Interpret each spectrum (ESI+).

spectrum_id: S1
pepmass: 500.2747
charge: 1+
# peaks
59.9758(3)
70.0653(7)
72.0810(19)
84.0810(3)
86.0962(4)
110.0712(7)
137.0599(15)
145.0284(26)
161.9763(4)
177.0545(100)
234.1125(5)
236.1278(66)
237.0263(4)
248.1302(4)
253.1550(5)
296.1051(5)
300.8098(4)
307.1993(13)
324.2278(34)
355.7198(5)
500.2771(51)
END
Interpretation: Ion C27H38N3O6+, likely [M+H]+ of C27H37N3O6; structure open. (p = 0.98). Observed at 3.0 min.
Peak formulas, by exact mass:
- m/z 70.0653 C4H8N+
- m/z 72.0810 C4H10N+
- m/z 86.0962 C5H12N+
- m/z 110.0712 C5H8N3+
- m/z 137.0599 C8H9O2+
- m/z 145.0284 C9H5O2+
- m/z 177.0545 C10H9O3+
- m/z 234.1125 C13H16NO3+
- m/z 236.1278 C13H18NO3+
- m/z 253.1550 C13H21N2O3+
- m/z 324.2278 C17H30N3O3+
- m/z 500.2771 C27H38N3O6+ precursor
Structure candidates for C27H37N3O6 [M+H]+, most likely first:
- 0.07 COc1cc(C=CC(=O)NCCCCNCCCNC(=O)CCc2ccc(O)c(OC)c2)ccc1O (in silico)
- 0.04 COc1cc(C=CC(=O)N(CCCCN)CCCNC(=O)CCc2ccc(O)c(OC)c2)ccc1O (in silico)
- 0.89 not listed

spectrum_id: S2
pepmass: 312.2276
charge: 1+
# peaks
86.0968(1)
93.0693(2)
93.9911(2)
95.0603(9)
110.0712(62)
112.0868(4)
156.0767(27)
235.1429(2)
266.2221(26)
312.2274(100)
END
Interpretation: Ion C16H30N3O3+, likely [M+H]+ of C16H29N3O3; structure open. Class: Carboxylic acids and derivatives. (p = 0.84). Observed at 3.1 min.
Peak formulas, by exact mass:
- m/z 95.0603 C5H7N2+
- m/z 110.0712 C5H8N3+
- m/z 112.0868 C5H10N3+
- m/z 156.0767 C6H10N3O2+
- m/z 266.2221 C15H28N3O+ (loss of CH2O2)
- m/z 312.2274 C16H30N3O3+ precursor
Structure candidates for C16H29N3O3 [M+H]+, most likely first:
- 0.05 O=C(O)C(Cc1cnc[nH]1)NCCCCCCCCCCO (in silico)
- 0.04 CCCCCCCCCC(O)NC(Cc1cnc[nH]1)C(=O)O (in silico)
- 0.03 CC(CCCCCCCCO)NC(Cc1cnc[nH]1)C(=O)O (in silico)
- 0.88 not listed

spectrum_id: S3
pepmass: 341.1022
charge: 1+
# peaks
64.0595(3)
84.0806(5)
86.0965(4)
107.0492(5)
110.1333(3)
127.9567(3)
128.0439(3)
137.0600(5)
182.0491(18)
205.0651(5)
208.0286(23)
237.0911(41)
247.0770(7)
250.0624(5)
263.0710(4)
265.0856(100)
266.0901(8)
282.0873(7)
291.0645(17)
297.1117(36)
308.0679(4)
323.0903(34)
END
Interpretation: Ion C19H17O6+, likely [M+H]+ of C19H16O6; structure open. (p = 0.95). Observed at 3.1 min.
Peak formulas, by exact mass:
- m/z 107.0492 C7H7O+
- m/z 137.0600 C8H9O2+
- m/z 205.0651 C15H9O+
- m/z 237.0911 C16H13O2+
- m/z 263.0710 C17H11O3+ (loss of C2H6O3)
- m/z 265.0856 C17H13O3+ (loss of C2H4O3)
- m/z 291.0645 C18H11O4+ (loss of CH6O2)
- m/z 297.1117 C18H17O4+ (loss of CO2)
- m/z 323.0903 C19H15O5+ (loss of H2O)

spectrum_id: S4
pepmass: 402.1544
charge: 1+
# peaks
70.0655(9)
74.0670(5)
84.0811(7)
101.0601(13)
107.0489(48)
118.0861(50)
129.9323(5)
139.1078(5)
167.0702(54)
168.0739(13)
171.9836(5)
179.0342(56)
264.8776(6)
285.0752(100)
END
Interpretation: Best ion formula, uncertain: C21H24NO7+. (p = 0.72). Observed at 3.1 min.
Peak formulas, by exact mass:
- m/z 70.0655 C4H8N+
- m/z 84.0811 C5H10N+
- m/z 101.0601 C5H9O2+
- m/z 107.0489 C7H7O+
- m/z 118.0861 C5H12NO2+
- m/z 167.0702 C9H11O3+
- m/z 179.0342 C9H7O4+
- m/z 285.0752 C16H13O5+

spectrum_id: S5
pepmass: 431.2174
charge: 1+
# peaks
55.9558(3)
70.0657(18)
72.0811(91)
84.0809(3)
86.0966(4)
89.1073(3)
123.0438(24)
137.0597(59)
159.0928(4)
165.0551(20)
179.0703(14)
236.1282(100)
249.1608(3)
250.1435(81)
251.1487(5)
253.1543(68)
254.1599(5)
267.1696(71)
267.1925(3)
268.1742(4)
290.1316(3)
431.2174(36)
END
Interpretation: Ion C23H31N2O6+, likely [M+H]+ of C23H30N2O6; structure open. Class: Phenols. (p = 1.00). Observed at 3.1 min.
Peak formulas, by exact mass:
- m/z 70.0657 C4H8N+
- m/z 72.0811 C4H10N+
- m/z 86.0966 C5H12N+
- m/z 123.0438 C7H7O2+
- m/z 137.0597 C8H9O2+
- m/z 165.0551 C9H9O3+
- m/z 179.0703 C10H11O3+
- m/z 236.1282 C13H18NO3+
- m/z 250.1435 C14H20NO3+
- m/z 253.1543 C13H21N2O3+
- m/z 267.1696 C14H23N2O3+
- m/z 431.2174 C23H31N2O6+ precursor
Structure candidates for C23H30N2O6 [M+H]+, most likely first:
- 0.20 COc1cc(CCC(=O)NCCCCNC(=O)CCc2ccc(O)c(O)c2)ccc1O (in silico)
- 0.03 COc1ccc(CCC(=O)NCCCCNC(=O)CCc2ccc(O)c(O)c2)cc1O (in silico)
- 0.77 not listed

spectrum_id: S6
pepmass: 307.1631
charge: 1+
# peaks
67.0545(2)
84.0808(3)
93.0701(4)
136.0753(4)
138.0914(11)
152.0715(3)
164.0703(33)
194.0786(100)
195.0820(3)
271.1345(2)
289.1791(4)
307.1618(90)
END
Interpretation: Unknown. Observed at 3.1 min.

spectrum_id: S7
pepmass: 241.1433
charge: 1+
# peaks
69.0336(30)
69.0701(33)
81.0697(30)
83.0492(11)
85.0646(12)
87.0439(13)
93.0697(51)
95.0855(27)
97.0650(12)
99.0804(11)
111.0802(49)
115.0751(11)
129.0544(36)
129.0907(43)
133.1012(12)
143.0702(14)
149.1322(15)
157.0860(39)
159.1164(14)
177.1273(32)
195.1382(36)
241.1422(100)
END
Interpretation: Composition C13H21O4+; not identified further. (p = 1.00). Observed at 3.1 min.
Peak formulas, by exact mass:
- m/z 69.0336 C4H5O+
- m/z 69.0701 C5H9+
- m/z 81.0697 C6H9+
- m/z 83.0492 C5H7O+
- m/z 85.0646 C5H9O+
- m/z 87.0439 C4H7O2+
- m/z 93.0697 C7H9+
- m/z 95.0855 C7H11+
- m/z 97.0650 C6H9O+
- m/z 99.0804 C6H11O+
- m/z 111.0802 C7H11O+
- m/z 115.0751 C6H11O2+
- m/z 129.0544 C6H9O3+
- m/z 129.0907 C7H13O2+
- m/z 133.1012 C10H13+
- m/z 143.0702 C7H11O3+ (loss of C6H10O)
- m/z 149.1322 C11H17+ (loss of C2H4O4)
- m/z 157.0860 C8H13O3+ (loss of C5H8O)
- m/z 159.1164 C12H15+ (loss of CH6O4)
- m/z 177.1273 C12H17O+ (loss of CH2O2 + H2O)
- m/z 195.1382 C12H19O2+ (loss of CH2O2)
- m/z 241.1422 C13H21O4+ precursor

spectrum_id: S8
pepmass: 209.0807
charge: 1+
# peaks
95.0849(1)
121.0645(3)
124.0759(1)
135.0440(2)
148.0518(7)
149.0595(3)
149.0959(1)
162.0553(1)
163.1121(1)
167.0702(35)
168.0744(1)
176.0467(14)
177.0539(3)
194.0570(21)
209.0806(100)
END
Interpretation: Composition C11H13O4+; not identified further. (p = 1.00). Observed at 3.2 min.
Peak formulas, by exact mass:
- m/z 121.0645 C8H9O+ (loss of C3H4O3)
- m/z 135.0440 C8H7O2+ (loss of C3H6O2)
- m/z 148.0518 C9H8O2+•
- m/z 149.0595 C9H9O2+ (loss of C2H4O2)
- m/z 167.0702 C9H11O3+ (loss of C2H2O)
- m/z 176.0467 C10H8O3+•
- m/z 177.0539 C10H9O3+ (loss of CH4O)
- m/z 194.0570 C10H10O4+•
- m/z 209.0806 C11H13O4+ precursor

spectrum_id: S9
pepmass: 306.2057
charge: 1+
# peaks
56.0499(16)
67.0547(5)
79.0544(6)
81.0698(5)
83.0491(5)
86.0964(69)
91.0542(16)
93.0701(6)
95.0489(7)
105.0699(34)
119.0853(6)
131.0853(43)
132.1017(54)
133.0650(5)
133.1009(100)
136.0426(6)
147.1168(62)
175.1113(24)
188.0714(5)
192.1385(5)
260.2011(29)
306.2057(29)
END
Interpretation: Composition C18H28NO3+; not identified further. Class: Carboxylic acids and derivatives. (p = 1.00). Observed at 3.2 min.
Peak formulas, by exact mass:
- m/z 56.0499 C3H6N+
- m/z 67.0547 C5H7+
- m/z 79.0544 C6H7+
- m/z 81.0698 C6H9+
- m/z 83.0491 C5H7O+
- m/z 86.0964 C5H12N+
- m/z 91.0542 C7H7+
- m/z 93.0701 C7H9+
- m/z 95.0489 C6H7O+
- m/z 105.0699 C8H9+
- m/z 119.0853 C9H11+
- m/z 131.0853 C10H11+
- m/z 132.1017 C6H14NO2+
- m/z 133.0650 C9H9O+
- m/z 133.1009 C10H13+
- m/z 147.1168 C11H15+
- m/z 175.1113 C12H15O+
- m/z 192.1385 C12H18NO+
- m/z 260.2011 C17H26NO+ (loss of CH2O2)
- m/z 306.2057 C18H28NO3+ precursor

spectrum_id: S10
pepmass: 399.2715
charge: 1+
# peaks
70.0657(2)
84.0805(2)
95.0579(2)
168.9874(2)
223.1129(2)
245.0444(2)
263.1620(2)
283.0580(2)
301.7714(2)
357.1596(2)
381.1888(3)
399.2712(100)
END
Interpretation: Not annotated. Observed at 3.2 min.

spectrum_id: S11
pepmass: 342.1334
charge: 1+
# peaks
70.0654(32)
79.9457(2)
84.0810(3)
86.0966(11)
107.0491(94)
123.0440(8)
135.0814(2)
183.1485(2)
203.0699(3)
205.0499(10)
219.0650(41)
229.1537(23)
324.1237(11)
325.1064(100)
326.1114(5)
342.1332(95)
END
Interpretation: Composition C19H20NO5+; not identified further. (p = 0.93). Observed at 3.2 min.
Peak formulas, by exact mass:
- m/z 70.0654 C4H8N+
- m/z 86.0966 C5H12N+
- m/z 107.0491 C7H7O+
- m/z 123.0440 C7H7O2+
- m/z 205.0499 C11H9O4+
- m/z 219.0650 C12H11O4+
- m/z 324.1237 C19H18NO4+ (loss of H2O)
- m/z 325.1064 C19H17O5+ (loss of NH3)
- m/z 342.1332 C19H20NO5+ precursor

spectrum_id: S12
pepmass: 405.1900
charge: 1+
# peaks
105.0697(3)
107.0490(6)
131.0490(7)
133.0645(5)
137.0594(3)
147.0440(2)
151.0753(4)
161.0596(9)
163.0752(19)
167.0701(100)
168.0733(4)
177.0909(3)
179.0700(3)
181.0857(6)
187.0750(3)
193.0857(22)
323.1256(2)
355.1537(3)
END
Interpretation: Composition C22H29O7+; not identified further. (p = 1.00). Observed at 3.2 min.
Peak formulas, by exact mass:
- m/z 107.0490 C7H7O+
- m/z 131.0490 C9H7O+
- m/z 133.0645 C9H9O+
- m/z 161.0596 C10H9O2+
- m/z 163.0752 C10H11O2+
- m/z 167.0701 C9H11O3+
- m/z 181.0857 C10H13O3+
- m/z 193.0857 C11H13O3+

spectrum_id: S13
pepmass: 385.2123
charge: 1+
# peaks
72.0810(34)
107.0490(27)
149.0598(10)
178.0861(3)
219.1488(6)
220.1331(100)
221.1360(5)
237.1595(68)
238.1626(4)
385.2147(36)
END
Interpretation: Composition C22H29N2O4+; not identified further. (p = 0.98). Observed at 3.3 min.
Peak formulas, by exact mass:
- m/z 72.0810 C4H10N+
- m/z 107.0490 C7H7O+
- m/z 149.0598 C9H9O2+
- m/z 219.1488 C13H19N2O+
- m/z 220.1331 C13H18NO2+
- m/z 237.1595 C13H21N2O2+
- m/z 385.2147 C22H29N2O4+ precursor

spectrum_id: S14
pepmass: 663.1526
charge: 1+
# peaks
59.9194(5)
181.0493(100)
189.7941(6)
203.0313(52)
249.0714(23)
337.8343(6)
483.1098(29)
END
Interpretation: Ion C28H32NaO17+, likely [M+Na]+ of C28H32O17; structure open. Class: Tannins. (p = 0.93). Observed at 3.3 min.
Peak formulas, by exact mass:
- m/z 181.0493 C9H9O4+
- m/z 203.0313 C9H8NaO4+
- m/z 483.1098 C19H24NaO13+

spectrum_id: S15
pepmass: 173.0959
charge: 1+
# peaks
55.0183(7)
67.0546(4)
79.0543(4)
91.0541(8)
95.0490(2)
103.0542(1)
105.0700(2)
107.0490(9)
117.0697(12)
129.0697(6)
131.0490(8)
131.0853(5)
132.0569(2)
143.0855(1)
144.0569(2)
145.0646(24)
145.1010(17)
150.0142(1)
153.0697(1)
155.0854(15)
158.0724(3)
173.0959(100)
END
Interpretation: Composition C12H13O+; not identified further. (p = 1.00). Observed at 3.3 min.
Peak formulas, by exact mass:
- m/z 55.0183 C3H3O+
- m/z 67.0546 C5H7+
- m/z 79.0543 C6H7+ (loss of C6H6O)
- m/z 91.0541 C7H7+ (loss of C5H6O)
- m/z 95.0490 C6H7O+ (loss of C6H6)
- m/z 103.0542 C8H7+ (loss of C4H6O)
- m/z 105.0700 C8H9+ (loss of C4H4O)
- m/z 107.0490 C7H7O+ (loss of C5H6)
- m/z 117.0697 C9H9+ (loss of C3H4O)
- m/z 129.0697 C10H9+ (loss of C2H4O)
- m/z 131.0490 C9H7O+ (loss of C3H6)
- m/z 131.0853 C10H11+ (loss of C2H2O)
- m/z 143.0855 C11H11+ (loss of CH2O)
- m/z 144.0569 C10H8O+•
- m/z 145.0646 C10H9O+ (loss of C2H4)
- m/z 145.1010 C11H13+ (loss of CO)
- m/z 155.0854 C12H11+ (loss of H2O)
- m/z 158.0724 C11H10O+•
- m/z 173.0959 C12H13O+ precursor

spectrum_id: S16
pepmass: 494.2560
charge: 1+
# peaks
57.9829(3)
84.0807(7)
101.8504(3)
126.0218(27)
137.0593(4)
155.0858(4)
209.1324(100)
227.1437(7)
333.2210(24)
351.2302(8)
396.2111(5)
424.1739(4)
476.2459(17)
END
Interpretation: Composition C26H40NO6S+; not identified further. Class: Steroids and steroid derivatives. (p = 0.96). Observed at 3.4 min.
Peak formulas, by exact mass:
- m/z 84.0807 C5H10N+
- m/z 126.0218 C2H8NO3S+
- m/z 137.0593 C8H9O2+
- m/z 209.1324 C16H17+
- m/z 227.1437 C16H19O+
- m/z 333.2210 C24H29O+
- m/z 476.2459 C26H38NO5S+ (loss of H2O)

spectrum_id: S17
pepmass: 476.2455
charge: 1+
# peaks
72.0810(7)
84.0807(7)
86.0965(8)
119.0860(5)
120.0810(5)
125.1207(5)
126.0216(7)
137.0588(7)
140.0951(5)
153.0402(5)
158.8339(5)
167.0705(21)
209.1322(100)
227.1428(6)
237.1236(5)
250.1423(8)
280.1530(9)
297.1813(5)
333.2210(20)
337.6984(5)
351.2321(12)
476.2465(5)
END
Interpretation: Composition C26H38NO5S+; not identified further. This ion alone may not settle the call. (p = 0.93). Observed at 3.4 min.
Peak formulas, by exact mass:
- m/z 72.0810 C4H10N+
- m/z 84.0807 C5H10N+
- m/z 86.0965 C5H12N+
- m/z 119.0860 C9H11+
- m/z 120.0810 C8H10N+
- m/z 126.0216 C2H8NO3S+
- m/z 137.0588 C8H9O2+
- m/z 167.0705 C9H11O3+
- m/z 209.1322 C16H17+
- m/z 227.1428 C16H19O+
- m/z 333.2210 C24H29O+
- m/z 351.2321 C24H31O2+
- m/z 476.2465 C26H38NO5S+ precursor

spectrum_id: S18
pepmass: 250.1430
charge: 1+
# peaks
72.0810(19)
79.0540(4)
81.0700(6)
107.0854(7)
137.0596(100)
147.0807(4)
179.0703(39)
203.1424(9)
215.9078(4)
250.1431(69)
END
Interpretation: Composition C14H20NO3+; not identified further. Class: Phenols. (p = 0.99). Observed at 3.4 min.
Peak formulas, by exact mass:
- m/z 72.0810 C4H10N+
- m/z 81.0700 C6H9+
- m/z 107.0854 C8H11+
- m/z 137.0596 C8H9O2+
- m/z 147.0807 C10H11O+
- m/z 179.0703 C10H11O3+ (loss of C4H9N)
- m/z 250.1431 C14H20NO3+ precursor

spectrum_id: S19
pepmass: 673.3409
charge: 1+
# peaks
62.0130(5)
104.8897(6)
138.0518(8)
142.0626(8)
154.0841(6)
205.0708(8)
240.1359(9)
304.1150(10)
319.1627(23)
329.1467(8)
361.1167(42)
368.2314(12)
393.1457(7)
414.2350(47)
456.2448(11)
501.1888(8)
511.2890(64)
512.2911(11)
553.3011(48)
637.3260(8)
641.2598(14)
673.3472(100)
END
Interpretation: No confident match or formula. Observed at 3.4 min.

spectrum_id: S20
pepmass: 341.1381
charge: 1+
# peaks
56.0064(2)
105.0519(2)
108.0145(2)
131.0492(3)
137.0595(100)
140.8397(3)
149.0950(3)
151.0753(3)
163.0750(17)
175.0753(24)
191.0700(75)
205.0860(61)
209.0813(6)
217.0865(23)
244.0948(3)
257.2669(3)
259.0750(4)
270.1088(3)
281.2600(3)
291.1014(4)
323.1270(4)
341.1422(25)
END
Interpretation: Composition C20H21O5+; not identified further. (p = 1.00). Observed at 3.5 min.
Peak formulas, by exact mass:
- m/z 137.0595 C8H9O2+
- m/z 163.0750 C10H11O2+
- m/z 175.0753 C11H11O2+
- m/z 191.0700 C11H11O3+
- m/z 205.0860 C12H13O3+
- m/z 209.0813 C11H13O4+
- m/z 217.0865 C13H13O3+
- m/z 259.0750 C18H11O2+ (loss of C2H10O3)
- m/z 291.1014 C19H15O3+ (loss of CH6O2)
- m/z 341.1422 C20H21O5+ precursor

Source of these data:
Organism or sample type: Mus musculus
Instrument: Q Exactive
Sample: strain: C57BL/6N; latitude and longitude as deposited: 42.06 N, 87.67 W; extract: methanol-water (1:1); material: stool; method: C18 reverse phase, positive mode, Q Exactive; treatment: MV; sleep: ad libitum; time: pre sleep deprivation
Dataset: ONR Primary - Stool
Keywords: sleep, GNPS, ONR, Stool, Metabolomics
